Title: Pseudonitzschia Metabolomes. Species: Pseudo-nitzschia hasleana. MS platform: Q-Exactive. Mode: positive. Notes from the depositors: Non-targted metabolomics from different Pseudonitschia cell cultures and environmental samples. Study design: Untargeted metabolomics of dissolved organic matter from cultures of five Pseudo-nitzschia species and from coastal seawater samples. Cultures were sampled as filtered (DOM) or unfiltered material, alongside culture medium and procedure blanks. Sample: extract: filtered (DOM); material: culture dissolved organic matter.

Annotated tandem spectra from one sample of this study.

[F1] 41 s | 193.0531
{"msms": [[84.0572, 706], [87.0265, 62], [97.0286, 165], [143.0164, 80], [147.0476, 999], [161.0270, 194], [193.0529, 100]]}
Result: Ion C7H13O4S+, likely [M+H]+ of C7H12O4S; structure open. Confidence 0.94.
Fragment ions: m/z 193.0529 C7H13O4S+ precursor; m/z 161.0270 C6H9O3S+ (loss of CH4O); m/z 147.0476 C6H11O2S+ (loss of CH2O2); m/z 143.0164 C6H7O2S+ (loss of CH6O2); m/z 97.0286 C5H5O2+ (loss of C2H8O2S); m/z 87.0265 C4H7S+ (loss of C3H6O4)

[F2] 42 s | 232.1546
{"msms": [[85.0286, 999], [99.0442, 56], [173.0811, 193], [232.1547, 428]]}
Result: The ion is C11H22NO4+. Confidence 1.00.
Fragment ions: m/z 232.1547 C11H22NO4+ precursor; m/z 173.0811 C8H13O4+ (loss of C3H9N); m/z 99.0442 C5H7O2+ (loss of C6H15NO2); m/z 85.0286 C4H5O2+ (loss of C7H17NO2)

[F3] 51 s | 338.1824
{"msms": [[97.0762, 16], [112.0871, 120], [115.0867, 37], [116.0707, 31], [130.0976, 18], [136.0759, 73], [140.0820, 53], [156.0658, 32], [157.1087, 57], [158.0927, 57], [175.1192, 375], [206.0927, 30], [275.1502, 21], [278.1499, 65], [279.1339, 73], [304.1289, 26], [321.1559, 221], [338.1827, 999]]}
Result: Ion C15H24N5O4+, likely [M+H]+ of C15H23N5O4; structure open. Confidence 1.00.
Fragment ions: m/z 338.1827 C15H24N5O4+ precursor; m/z 321.1559 C15H21N4O4+ (loss of NH3); m/z 279.1339 C14H19N2O4+ (loss of CH5N3); m/z 278.1499 C14H20N3O3+ (loss of CH4N2O); m/z 275.1502 C14H19N4O2+ (loss of CH5NO2); m/z 206.0927 C10H12N3O2+ (loss of C5H12N2O2); m/z 175.1192 C6H15N4O2+ (loss of C9H9NO2); m/z 158.0927 C6H12N3O2+ (loss of C9H12N2O2); m/z 157.1087 C6H13N4O+ (loss of C9H11NO3); m/z 156.0658 C7H10NO3+ (loss of C8H14N4O); m/z 140.0820 C6H10N3O+ (loss of C9H14N2O3); m/z 136.0759 C8H10NO+; m/z 130.0976 C5H12N3O+; m/z 116.0707 C5H10NO2+; m/z 115.0867 C5H11N2O+; m/z 112.0871 C5H10N3+; m/z 97.0762 C5H9N2+
Possible structures for C15H23N5O4 [M+H]+ (probability): Arginyltyrosine, N=C(N)NCCCC(N)C(=O)NC(Cc1ccc(O)cc1)C(=O)O 0.44; Kyotorphin, N=C(N)NCCCC(NC(=O)C(N)Cc1ccc(O)cc1)C(=O)O 0.25; none of these 0.31

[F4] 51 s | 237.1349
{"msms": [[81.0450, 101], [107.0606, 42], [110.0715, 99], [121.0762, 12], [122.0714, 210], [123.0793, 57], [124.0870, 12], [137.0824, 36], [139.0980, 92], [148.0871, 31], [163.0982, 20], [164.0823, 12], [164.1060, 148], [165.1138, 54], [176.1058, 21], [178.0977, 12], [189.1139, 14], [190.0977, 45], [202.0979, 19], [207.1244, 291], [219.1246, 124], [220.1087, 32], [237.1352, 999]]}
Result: The ion is C11H17N4O2+. Confidence 0.98.
Fragment ions: m/z 237.1352 C11H17N4O2+ precursor; m/z 220.1087 C11H14N3O2+ (loss of NH3); m/z 219.1246 C11H15N4O+ (loss of H2O); m/z 207.1244 C10H15N4O+ (loss of CH2O); m/z 202.0979 C11H12N3O+ (loss of H2O + NH3); m/z 190.0977 C10H12N3O+ (loss of CH5NO); m/z 189.1139 C10H13N4+ (loss of CH4O2); m/z 178.0977 C9H12N3O+ (loss of C2H5NO); m/z 165.1138 C8H13N4+ (loss of C3H4O2); m/z 164.1060 C8H12N4+•; m/z 164.0823 C8H10N3O+ (loss of C3H7NO); m/z 163.0982 C8H11N4+ (loss of C3H6O2); m/z 148.0871 C8H10N3+ (loss of C3H7NO2); m/z 139.0980 C6H11N4+ (loss of C5H6O2); m/z 137.0824 C6H9N4+ (loss of C5H8O2); m/z 124.0870 C6H10N3+ (loss of C5H7NO2); m/z 123.0793 C6H9N3+•; m/z 122.0714 C6H8N3+ (loss of C5H9NO2); m/z 121.0762 C7H9N2+ (loss of C4H8N2O2); m/z 110.0715 C5H8N3+ (loss of C6H9NO2); m/z 107.0606 C6H7N2+ (loss of C5H10N2O2); m/z 81.0450 C4H5N2+ (loss of C7H12N2O2)

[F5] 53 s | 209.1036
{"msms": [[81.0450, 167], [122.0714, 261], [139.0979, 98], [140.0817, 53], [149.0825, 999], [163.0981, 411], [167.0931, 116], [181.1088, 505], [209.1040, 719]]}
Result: The ion is C9H13N4O2+. Confidence 0.99.
Fragment ions: m/z 209.1040 C9H13N4O2+ precursor; m/z 181.1088 C8H13N4O+ (loss of CO); m/z 167.0931 C7H11N4O+ (loss of C2H2O); m/z 163.0981 C8H11N4+ (loss of CH2O2); m/z 149.0825 C7H9N4+ (loss of C2H4O2); m/z 140.0817 C6H10N3O+ (loss of C3H3NO); m/z 139.0979 C6H11N4+ (loss of C3H2O2); m/z 122.0714 C6H8N3+ (loss of C3H5NO2); m/z 81.0450 C4H5N2+ (loss of C5H8N2O2)

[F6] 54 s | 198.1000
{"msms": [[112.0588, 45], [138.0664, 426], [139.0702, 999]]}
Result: No annotation.

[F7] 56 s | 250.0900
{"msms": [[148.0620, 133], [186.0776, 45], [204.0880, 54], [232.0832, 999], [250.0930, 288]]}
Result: Unknown.

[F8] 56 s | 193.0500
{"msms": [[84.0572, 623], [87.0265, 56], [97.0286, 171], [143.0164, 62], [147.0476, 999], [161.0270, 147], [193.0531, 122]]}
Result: Not annotated.

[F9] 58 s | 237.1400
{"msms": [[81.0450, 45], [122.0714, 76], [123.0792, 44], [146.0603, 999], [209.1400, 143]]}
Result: Not annotated.

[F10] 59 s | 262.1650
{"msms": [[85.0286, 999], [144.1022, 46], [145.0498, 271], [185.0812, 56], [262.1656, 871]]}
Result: Level 3: CAR 5:0;O | C12H23NO5 | [M+H]+.
Fragment ions: m/z 262.1656 C12H24NO5+ precursor; m/z 185.0812 C9H13O4+ (loss of C3H11NO); m/z 145.0498 C6H9O4+ (loss of C6H15NO); m/z 144.1022 C7H14NO2+ (loss of C5H10O3); m/z 85.0286 C4H5O2+ (loss of C8H19NO3)

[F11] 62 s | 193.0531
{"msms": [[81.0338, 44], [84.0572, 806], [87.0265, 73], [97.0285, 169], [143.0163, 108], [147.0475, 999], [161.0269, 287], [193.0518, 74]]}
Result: Ion C7H13O4S+, likely [M+H]+ of C7H12O4S; structure open. Confidence 0.94.
Fragment ions: m/z 193.0518 C7H13O4S+ precursor; m/z 161.0269 C6H9O3S+ (loss of CH4O); m/z 147.0475 C6H11O2S+ (loss of CH2O2); m/z 143.0163 C6H7O2S+ (loss of CH6O2); m/z 97.0285 C5H5O2+ (loss of C2H8O2S); m/z 87.0265 C4H7S+ (loss of C3H6O4); m/z 81.0338 C5H5O+ (loss of C2H8O3S)

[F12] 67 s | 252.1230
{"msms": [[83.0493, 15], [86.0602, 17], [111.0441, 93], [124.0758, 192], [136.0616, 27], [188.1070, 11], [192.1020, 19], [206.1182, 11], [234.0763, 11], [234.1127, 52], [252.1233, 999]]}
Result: The ion is C13H18NO4+. Confidence 1.00.
Fragment ions: m/z 252.1233 C13H18NO4+ precursor; m/z 234.1127 C13H16NO3+ (loss of H2O); m/z 206.1182 C12H16NO2+ (loss of CH2O2); m/z 192.1020 C11H14NO2+ (loss of C2H4O2); m/z 188.1070 C12H14NO+ (loss of CH2O2 + H2O); m/z 124.0758 C7H10NO+ (loss of C6H8O3); m/z 111.0441 C6H7O2+ (loss of C7H11NO2); m/z 86.0602 C4H8NO+ (loss of C9H10O3); m/z 83.0493 C5H7O+ (loss of C8H11NO3)

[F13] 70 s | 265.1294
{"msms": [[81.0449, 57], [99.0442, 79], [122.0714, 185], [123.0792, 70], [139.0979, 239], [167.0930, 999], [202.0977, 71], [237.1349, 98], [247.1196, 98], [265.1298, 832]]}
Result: Ion C12H17N4O3+, likely [M+H]+ of C12H16N4O3; structure open. Confidence 0.76.
Fragment ions: m/z 265.1298 C12H17N4O3+ precursor; m/z 247.1196 C12H15N4O2+ (loss of H2O); m/z 237.1349 C11H17N4O2+ (loss of CO); m/z 202.0977 C11H12N3O+ (loss of CH5NO2); m/z 167.0930 C7H11N4O+ (loss of C5H6O2); m/z 139.0979 C6H11N4+ (loss of C6H6O3); m/z 122.0714 C6H8N3+ (loss of C6H9NO3); m/z 99.0442 C5H7O2+ (loss of C7H10N4O); m/z 81.0449 C4H5N2+ (loss of C8H12N2O3)

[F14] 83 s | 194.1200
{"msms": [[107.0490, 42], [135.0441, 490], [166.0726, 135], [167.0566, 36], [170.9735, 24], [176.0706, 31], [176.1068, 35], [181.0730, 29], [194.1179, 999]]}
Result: The ion is C11H16NO2+. Confidence 0.92.
Fragment ions: m/z 194.1179 C11H16NO2+ precursor; m/z 176.1068 C11H14NO+ (loss of H2O); m/z 135.0441 C8H7O2+ (loss of C3H9N); m/z 107.0490 C7H7O+ (loss of C4H9NO)

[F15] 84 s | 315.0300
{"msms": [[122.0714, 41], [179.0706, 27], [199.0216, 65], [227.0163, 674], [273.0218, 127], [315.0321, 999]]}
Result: Unassigned.

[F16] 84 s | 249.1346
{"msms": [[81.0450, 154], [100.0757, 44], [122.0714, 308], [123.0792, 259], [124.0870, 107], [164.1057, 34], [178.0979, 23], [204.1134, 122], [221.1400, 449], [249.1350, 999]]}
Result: Ion C12H17N4O2+, likely [M+H]+ of C12H16N4O2; structure open. Class: Diazines. Confidence 0.85.
Fragment ions: m/z 249.1350 C12H17N4O2+ precursor; m/z 204.1134 C11H14N3O+ (loss of CH3NO); m/z 178.0979 C9H12N3O+ (loss of C3H5NO); m/z 124.0870 C6H10N3+ (loss of C6H7NO2); m/z 123.0792 C6H9N3+•; m/z 122.0714 C6H8N3+ (loss of C6H9NO2); m/z 100.0757 C5H10NO+ (loss of C7H7N3O); m/z 81.0450 C4H5N2+ (loss of C8H12N2O2)
Possible structures for C12H16N4O2 [M+H]+ (probability): CC(=CC=CO)N(C=O)Cc1cnc(C)nc1N (in silico) 0.13; none of these 0.87

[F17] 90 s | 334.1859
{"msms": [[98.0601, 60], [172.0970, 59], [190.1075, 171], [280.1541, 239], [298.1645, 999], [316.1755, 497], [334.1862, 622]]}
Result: Ion C15H28NO7+, likely [M+H]+ of C15H27NO7; structure open. Confidence 0.91.
Fragment ions: m/z 334.1862 C15H28NO7+ precursor; m/z 316.1755 C15H26NO6+ (loss of H2O); m/z 298.1645 C15H24NO5+ (loss of 2 H2O); m/z 280.1541 C15H22NO4+ (loss of 3 H2O); m/z 190.1075 C8H16NO4+ (loss of C7H12O3); m/z 172.0970 C8H14NO3+ (loss of C7H14O4); m/z 98.0601 C5H8NO+

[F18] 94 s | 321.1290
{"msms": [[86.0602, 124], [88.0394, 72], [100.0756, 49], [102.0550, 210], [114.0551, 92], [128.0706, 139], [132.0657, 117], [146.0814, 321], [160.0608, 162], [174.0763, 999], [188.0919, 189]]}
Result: Ion C12H21N2O8+, likely [M+H]+ of C12H20N2O8; structure open. Confidence 0.99.
Fragment ions: m/z 188.0919 C8H14NO4+ (loss of C4H7NO4); m/z 174.0763 C7H12NO4+ (loss of C5H9NO4); m/z 160.0608 C6H10NO4+ (loss of C6H11NO4); m/z 146.0814 C6H12NO3+ (loss of C6H9NO5); m/z 132.0657 C5H10NO3+ (loss of C7H11NO5); m/z 128.0706 C6H10NO2+ (loss of C6H11NO6); m/z 114.0551 C5H8NO2+; m/z 102.0550 C4H8NO2+; m/z 100.0756 C5H10NO+; m/z 88.0394 C3H6NO2+; m/z 86.0602 C4H8NO+
Possible structures for C12H20N2O8 [M+H]+ (probability): COC(=O)CN(CCN(CC(=O)O)CC(=O)OC)CC(=O)O 0.15; CC(C(=O)O)N(CCN(CC(=O)O)C(C)C(=O)O)CC(=O)O 0.07; O=C(O)CCN(CCN(CCC(=O)O)CC(=O)O)CC(=O)O 0.04; none of these 0.74

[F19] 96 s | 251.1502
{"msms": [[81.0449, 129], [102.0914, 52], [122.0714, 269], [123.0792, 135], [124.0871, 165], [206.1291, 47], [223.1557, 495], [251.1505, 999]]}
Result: Ion C12H19N4O2+, likely [M+H]+ of C12H18N4O2; structure open. Class: Diazines. Confidence 0.74.
Fragment ions: m/z 251.1505 C12H19N4O2+ precursor; m/z 223.1557 C11H19N4O+ (loss of CO); m/z 206.1291 C11H16N3O+ (loss of CH3NO); m/z 124.0871 C6H10N3+ (loss of C6H9NO2); m/z 123.0792 C6H9N3+•; m/z 122.0714 C6H8N3+ (loss of C6H11NO2); m/z 102.0914 C5H12NO+ (loss of C7H7N3O); m/z 81.0449 C4H5N2+ (loss of C8H14N2O2)
Possible structures for C12H18N4O2 [M+H]+ (probability): CC(=CCCO)N(C=O)Cc1cnc(C)nc1N 0.19; CCC(=O)C(C)N(C=O)Cc1cnc(C)nc1N (in silico) 0.09; none of these 0.72

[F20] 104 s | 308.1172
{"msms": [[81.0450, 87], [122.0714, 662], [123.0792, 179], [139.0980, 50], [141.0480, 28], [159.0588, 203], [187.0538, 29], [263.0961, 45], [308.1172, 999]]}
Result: The ion is C13H18N5O2S+. Confidence 0.91.
Fragment ions: m/z 308.1172 C13H18N5O2S+ precursor; m/z 263.0961 C12H15N4OS+ (loss of CH3NO); m/z 187.0538 C7H11N2O2S+ (loss of C6H7N3); m/z 159.0588 C6H11N2OS+ (loss of C7H7N3O); m/z 141.0480 C6H9N2S+ (loss of C7H9N3O2); m/z 139.0980 C6H11N4+ (loss of C7H7NO2S); m/z 123.0792 C6H9N3+•; m/z 122.0714 C6H8N3+ (loss of C7H10N2O2S); m/z 81.0450 C4H5N2+

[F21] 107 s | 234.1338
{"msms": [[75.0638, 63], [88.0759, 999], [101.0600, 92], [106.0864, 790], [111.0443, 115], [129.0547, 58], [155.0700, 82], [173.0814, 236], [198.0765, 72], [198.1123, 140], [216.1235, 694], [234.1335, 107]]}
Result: Ion C10H20NO5+, likely [M+H]+ of C10H19NO5; structure open. Confidence 0.99.
Fragment ions: m/z 234.1335 C10H20NO5+ precursor; m/z 216.1235 C10H18NO4+ (loss of H2O); m/z 198.1123 C10H16NO3+ (loss of 2 H2O); m/z 173.0814 C8H13O4+ (loss of C2H7NO); m/z 155.0700 C8H11O3+ (loss of C2H9NO2); m/z 129.0547 C6H9O3+ (loss of C4H11NO2); m/z 111.0443 C6H7O2+ (loss of C4H13NO3); m/z 106.0864 C4H12NO2+ (loss of C6H8O3); m/z 101.0600 C5H9O2+ (loss of C5H11NO3); m/z 88.0759 C4H10NO+ (loss of C6H10O4)
Possible structures for C10H19NO5 [M+H]+ (probability): O=C(O)CCCCC(=O)OCCNCCO (in silico) 0.08; 6-[bis(2-hydroxyethyl)amino]-6-oxohexanoic acid, O=C(O)CCCCC(=O)N(CCO)CCO (in silico) 0.04; none of these 0.88

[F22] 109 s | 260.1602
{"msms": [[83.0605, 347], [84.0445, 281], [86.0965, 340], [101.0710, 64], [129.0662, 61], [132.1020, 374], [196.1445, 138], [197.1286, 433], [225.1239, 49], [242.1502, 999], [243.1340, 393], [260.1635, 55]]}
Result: Ion C11H22N3O4+, likely [M+H]+ of C11H21N3O4; structure open. Confidence 0.98.
Fragment ions: m/z 260.1635 C11H22N3O4+ precursor; m/z 243.1340 C11H19N2O4+ (loss of NH3); m/z 242.1502 C11H20N3O3+ (loss of H2O); m/z 225.1239 C11H17N2O3+ (loss of H2O + NH3); m/z 197.1286 C10H17N2O2+ (loss of CH5NO2); m/z 196.1445 C10H18N3O+ (loss of CH2O2 + H2O); m/z 132.1020 C6H14NO2+ (loss of C5H8N2O2); m/z 129.0662 C5H9N2O2+ (loss of C6H13NO2); m/z 101.0710 C4H9N2O+ (loss of C7H13NO3); m/z 86.0965 C5H12N+ (loss of C6H10N2O4); m/z 84.0445 C4H6NO+ (loss of C7H16N2O3); m/z 83.0605 C4H7N2+ (loss of C7H15NO4)
Possible structures for C11H21N3O4 [M+H]+ (probability): Gln-Ile, CCC(C)C(NC(=O)C(N)CCC(N)=O)C(=O)O 0.10; Gln-Leu, CC(C)CC(NC(=O)C(N)CCC(N)=O)C(=O)O 0.06; none of these 0.84
